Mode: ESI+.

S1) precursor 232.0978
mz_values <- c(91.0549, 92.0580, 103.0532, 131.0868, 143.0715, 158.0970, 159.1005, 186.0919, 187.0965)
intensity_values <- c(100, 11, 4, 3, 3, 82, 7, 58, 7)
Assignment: C13H14NO3+; most likely C13H13NO3 as [M+H]+. No structure assigned. Observed at 3.5 min.
Peak assignments: m/z 91.0549 C7H7+ (C6H7NO3 lost); m/z 158.0970 C11H12N+ (C2H2O3 lost); m/z 186.0919 C12H12NO+ (CH2O2 lost)
Possible structures for C13H13NO3 [M+H]+ (probability): O=C(O)C(Cc1ccccc1)N1CC=CC1=O (in silico): 9%; O=C(O)C1CCC(=O)N1C=Cc1ccccc1 (in silico): 4%; 1-benzyl-3-oxa-8-azabicyclo[3.2.1]octane-2,4-dione, O=C1OC(=O)C2(Cc3ccccc3)CCC1N2: 4%; other: 83%

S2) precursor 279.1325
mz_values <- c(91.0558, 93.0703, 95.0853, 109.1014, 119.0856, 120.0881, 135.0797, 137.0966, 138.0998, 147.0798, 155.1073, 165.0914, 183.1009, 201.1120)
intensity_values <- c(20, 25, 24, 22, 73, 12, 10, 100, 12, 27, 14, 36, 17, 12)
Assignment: Composition C12H20N2NaO4+; not identified further. Class: Carboxylic acids and derivatives. Another ion of the same compound would help confirm this. Observed at 3.0 min.
Peak assignments: m/z 93.0703 C7H9+ (C5H11N2NaO4 lost); m/z 95.0853 C7H11+ (C5H9N2NaO4 lost); m/z 109.1014 C8H13+ (C4H7N2NaO4 lost); m/z 119.0856 C9H11+ (C3H9N2NaO4 lost); m/z 137.0966 C9H13O+ (C3H7N2NaO3 lost); m/z 155.1073 C9H15O2+ (C3H5N2NaO2 lost); m/z 165.0914 C10H13O2+ (C2H7N2NaO2 lost); m/z 201.1120 C10H17O4+ (C2H3N2Na lost)

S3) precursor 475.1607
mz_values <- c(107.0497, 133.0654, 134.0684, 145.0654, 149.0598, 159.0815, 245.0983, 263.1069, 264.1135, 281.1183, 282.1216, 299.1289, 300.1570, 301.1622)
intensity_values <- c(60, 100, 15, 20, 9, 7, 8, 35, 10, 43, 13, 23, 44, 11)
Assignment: C24H27O10+; most likely C24H26O10 as [M+H]+. No structure assigned. Class: Lignan glycosides. Observed at 3.7 min.
Peak assignments: m/z 107.0497 C7H7O+; m/z 133.0654 C9H9O+; m/z 145.0654 C10H9O+; m/z 149.0598 C9H9O2+; m/z 159.0815 C11H11O+; m/z 263.1069 C18H15O2+; m/z 281.1183 C18H17O3+ (C6H10O7 lost); m/z 299.1289 C18H19O4+ (C6H8O6 lost)
Possible structures for C24H26O10 [M+H]+ (probability): Enterolactone 3''-glucuronide, O=C1OCC(Cc2cccc(OC3OC(C(=O)O)C(O)C(O)C3O)c2)C1Cc1cccc(O)c1: 36%; Enterolactone 3'-glucuronide, O=C1OCC(Cc2cccc(O)c2)C1Cc1cccc(OC2OC(C(=O)O)C(O)C(O)C2O)c1: 32%; other: 32%

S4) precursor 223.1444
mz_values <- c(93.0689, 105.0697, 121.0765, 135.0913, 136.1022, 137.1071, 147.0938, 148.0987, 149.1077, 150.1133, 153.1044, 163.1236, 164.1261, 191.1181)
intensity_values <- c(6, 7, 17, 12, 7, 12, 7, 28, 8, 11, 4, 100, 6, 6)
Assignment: Composition C12H19N2O2+; not identified further. Observed at 4.2 min.
Peak assignments: m/z 105.0697 C8H9+ (C4H10N2O2 lost); m/z 121.0765 C7H9N2+ (C5H10O2 lost); m/z 135.0913 C8H11N2+ (C4H8O2 lost); m/z 137.1071 C8H13N2+ (C4H6O2 lost); m/z 149.1077 C9H13N2+ (C3H6O2 lost); m/z 163.1236 C10H15N2+ (C2H4O2 lost); m/z 191.1181 C11H15N2O+ (CH4O lost)

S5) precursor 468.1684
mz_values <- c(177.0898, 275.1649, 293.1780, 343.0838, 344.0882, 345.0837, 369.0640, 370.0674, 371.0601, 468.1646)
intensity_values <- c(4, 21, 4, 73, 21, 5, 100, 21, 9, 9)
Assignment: C21H27N5NaO4S+; most likely C21H27N5O4S as [M+Na]+. No structure assigned. Class: Benzene and substituted derivatives. Observed at 4.9 min.
Peak assignments: m/z 177.0898 C9H14NaO2+; m/z 275.1649 C17H23O3+ (C4H4N5NaOS lost); m/z 343.0838 C14H16N4NaO3S+ (C7H11NO lost); m/z 369.0640 C15H14N4NaO4S+ (C6H13N lost); m/z 468.1646 C21H27N5NaO4S+ precursor

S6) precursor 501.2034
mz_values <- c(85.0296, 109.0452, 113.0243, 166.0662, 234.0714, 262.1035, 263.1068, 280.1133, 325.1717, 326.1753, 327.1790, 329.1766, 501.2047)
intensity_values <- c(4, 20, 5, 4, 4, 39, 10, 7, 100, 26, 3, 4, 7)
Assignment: C26H30FN2O7+; most likely C26H29FN2O7 as [M+H]+. No structure assigned. Observed at 3.8 min.
Peak assignments: m/z 109.0452 C7H6F+; m/z 234.0714 C16H9FN+; m/z 262.1035 C18H13FN+; m/z 280.1133 C18H15FNO+; m/z 325.1717 C20H22FN2O+ (C6H8O6 lost); m/z 501.2047 C26H30FN2O7+ precursor
Possible structures for C26H29FN2O7 [M+H]+ (probability): CN(C)CCC=C(c1ccc(F)cc1)c1ccc(C#N)cc1COC1OC(C(=O)O)C(O)C(O)C1O (in silico): 9%; CCN(CCCC1(c2ccc(F)cc2)OCc2cc(C#N)ccc21)C1OC(C(=O)O)C(O)C(O)C1O (in silico): 3%; C[N+](C)(CCCC1(c2ccc(F)cc2)OCc2cc(C#N)ccc21)C1OC(C(=O)[O-])C(O)C(O)C1O (in silico): 3%; other: 85%

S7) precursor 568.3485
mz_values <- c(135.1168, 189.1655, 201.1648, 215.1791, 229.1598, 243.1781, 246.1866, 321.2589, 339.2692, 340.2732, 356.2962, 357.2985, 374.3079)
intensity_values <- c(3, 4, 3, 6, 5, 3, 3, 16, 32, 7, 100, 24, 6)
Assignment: C30H50NO9+; most likely C30H49NO9 as [M+H]+. No structure assigned. Class: Steroids and steroid derivatives. Observed at 4.8 min.
Peak assignments: m/z 215.1791 C16H23+; m/z 229.1598 C16H21O+; m/z 339.2692 C24H35O+; m/z 356.2962 C24H38NO+; m/z 374.3079 C24H40NO2+ (C6H10O7 lost)
Possible structures for C30H49NO9 [M+H]+ (probability): CC(CCC(N)=O)C1CCC2C3CCC4CC(OC5OC(C(=O)O)C(O)C(O)C5O)CCC4(C)C3CC(O)C12C (in silico): 20%; other: 80%

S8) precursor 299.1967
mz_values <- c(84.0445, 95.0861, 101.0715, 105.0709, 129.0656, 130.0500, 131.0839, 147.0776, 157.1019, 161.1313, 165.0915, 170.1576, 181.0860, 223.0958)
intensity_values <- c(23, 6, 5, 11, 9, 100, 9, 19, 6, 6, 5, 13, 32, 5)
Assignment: C15H27N2O4+; most likely C15H26N2O4 as [M+H]+. No structure assigned. Class: Carboxylic acids and derivatives. Observed at 4.6 min.
Peak assignments: m/z 84.0445 C4H6NO+; m/z 95.0861 C7H11+; m/z 101.0715 C4H9N2O+ (C11H18O3 lost); m/z 105.0709 C8H9+ (C7H18N2O4 lost); m/z 129.0656 C5H9N2O2+ (C10H18O2 lost); m/z 130.0500 C5H8NO3+ (C10H19NO lost); m/z 147.0776 C5H11N2O3+ (C10H16O lost); m/z 157.1019 C12H13+ (C3H14N2O4 lost); m/z 165.0915 C10H13O2+ (C5H14N2O2 lost); m/z 181.0860 C10H13O3+ (C5H14N2O lost)

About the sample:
Species: Homo sapiens
Instrument: maXis
Material: urine
Treatment: storage in fridge for 24 hours
Project: Urine Storage Study 5.16.22
